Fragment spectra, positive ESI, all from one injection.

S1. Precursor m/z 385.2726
385.2752 100 C25H37O3+ (precursor)
368.2678 7
367.2622 27 C25H35O2+ (H2O lost)
259.1675 7
220.2570 7
185.1319 9 C14H17+
159.1171 13 C12H15+
145.1011 10 C11H13+
121.1009 11 C9H13+
81.0696 10 C6H9+
ID: Ion formula probably C25H37O3+. RT 283 s.

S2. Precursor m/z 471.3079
471.3079 100 C27H44NaO5+ (precursor)
453.2974 10 C27H42NaO4+ (H2O lost)
430.2646 5
429.2612 10 C24H38NaO5+ (C3H6 lost)
374.8371 3
282.1687 2
237.1857 2
166.1209 2
144.0903 2
ID: Ion C27H44NaO5+, likely [M+Na]+ of C27H44O5; structure open. RT 294 s.

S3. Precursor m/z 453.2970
453.2976 100 C27H42NaO4+ (precursor)
413.2648 42 C24H38NaO4+ (C3H4 lost)
357.7102 5
340.9456 6
242.8598 5
113.9521 5
52.9970 5
50.9466 4
ID: Composition C27H42NaO4+; not identified further. Class: Steroids and steroid derivatives. This ion alone may not settle the call. RT 316 s.

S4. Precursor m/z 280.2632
280.2631 100 C18H34NO+ (precursor)
133.1012 10 C10H13+
123.1169 17 C9H15+
109.1012 11 C8H13+
82.9450 32
81.0699 38 C6H9+
79.0543 14 C6H7+
71.0856 11 C5H11+
67.0546 16 C5H7+
57.0703 15 C4H9+
ID: Composition C18H34NO+; not identified further. RT 430 s.

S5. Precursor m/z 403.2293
403.2299 100 C18H36NaO8+ (precursor)
385.2350 5
367.2253 4
332.2123 10
331.2084 85 C15H32NaO6+ (C3H4O2 lost)
267.0107 2
184.0152 2
173.0964 2
164.1601 2
118.0500 3
ID: Ion C18H36NaO8+, likely [M+Na]+ of C18H36O8; structure open. RT 234 s.
Ranked candidates for C18H36O8 [M+Na]+: CCC(C)COCCOCCOCCOCCOCCOCCC(=O)O, p=30%; CCCCCOCCOCCOCCOCCOCCOCCC(=O)O, p=30%; none of these, p=40%

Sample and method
Organism or sample type: Rattus
Instrument: Q Exactive
Study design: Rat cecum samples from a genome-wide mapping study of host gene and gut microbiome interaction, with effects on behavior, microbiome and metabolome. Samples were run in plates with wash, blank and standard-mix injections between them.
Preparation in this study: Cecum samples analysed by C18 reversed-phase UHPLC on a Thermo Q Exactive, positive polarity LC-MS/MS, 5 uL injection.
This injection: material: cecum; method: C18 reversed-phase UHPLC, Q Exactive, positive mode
Title: SEED - Rat Cecum
MassIVE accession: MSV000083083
